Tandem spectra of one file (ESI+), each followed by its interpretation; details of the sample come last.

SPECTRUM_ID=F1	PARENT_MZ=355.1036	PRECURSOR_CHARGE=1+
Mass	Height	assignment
117.0333	36	C8H5O+
130.9995	21
135.0441	107	C8H7O2+
145.0284	136	C9H5O2+
163.0391	999	C9H7O3+ (C7H12O6 lost)
164.0415	108
177.0535	26
Interpretation: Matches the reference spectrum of Chlorogenic Acid. Formula C16H18O9, ion [M+H]+, structure O=C(C=Cc1ccc(O)c(O)c1)OC1CC(O)(C(=O)O)CC(O)C1O. The spectrum does not separate it from Cryptochlorogenic acid (O=C(C=Cc1ccc(O)c(O)c1)OC1C(O)CC(O)(C(=O)O)CC1O). Elutes at 118 s.

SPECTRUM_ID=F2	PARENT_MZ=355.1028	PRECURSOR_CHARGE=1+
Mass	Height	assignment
117.0327	30	C8H5O+
135.0434	136	C8H7O2+
145.0280	110	C9H5O2+
163.0388	999	C9H7O3+ (C7H12O6 lost)
164.0420	82
Interpretation: Putatively Chlorogenic Acid (C16H18O9, [M+H]+): O=C(C=Cc1ccc(O)c(O)c1)OC1CC(O)(C(=O)O)CC(O)C1O The isomer Cryptochlorogenic acid (O=C(C=Cc1ccc(O)c(O)c1)OC1C(O)CC(O)(C(=O)O)CC1O) fits about as well. Elutes at 126 s.

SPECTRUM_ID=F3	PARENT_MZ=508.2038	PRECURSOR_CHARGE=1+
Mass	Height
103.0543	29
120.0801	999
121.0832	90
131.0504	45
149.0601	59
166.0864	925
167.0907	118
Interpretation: Best formula C25H27FN7O2P as [M+H]+; not identified further. Elutes at 31 s.

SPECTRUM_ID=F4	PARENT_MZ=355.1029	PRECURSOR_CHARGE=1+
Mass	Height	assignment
117.0325	35	C8H5O+
135.0437	134	C8H7O2+
145.0280	113	C9H5O2+
163.0390	999	C9H7O3+ (C7H12O6 lost)
164.0422	88
Interpretation: [M+H]+ of Chlorogenic Acid (C16H18O9); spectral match. O=C(C=Cc1ccc(O)c(O)c1)OC1CC(O)(C(=O)O)CC(O)C1O Ambiguous: Cryptochlorogenic acid (O=C(C=Cc1ccc(O)c(O)c1)OC1C(O)CC(O)(C(=O)O)CC1O) fits too. Elutes at 121 s.

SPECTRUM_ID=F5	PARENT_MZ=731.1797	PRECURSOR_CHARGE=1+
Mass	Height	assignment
163.0387	350	C9H7O3+
164.0413	29
374.0776	77
375.1243	29
377.0848	999	C16H18NaO9+
378.0884	181
379.0884	29
411.0606	22
429.0727	32
567.1036	21
585.1149	49
Interpretation: The ion is C32H36NaO18+. Likely class: Organooxygen compounds. Elutes at 125 s.

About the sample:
Source given for the study: food metagenome
MS platform: maXis
Time: day 2 of fermentation
Latitude and longitude as deposited: 33.03 N, 116.58 W
Method: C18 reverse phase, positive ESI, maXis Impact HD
Strain: apple variety Newtown Pippen
Material: particulate matter from fermenting juice
Extract: methanol
Dataset: GFOP - Food - Plate1-26;28
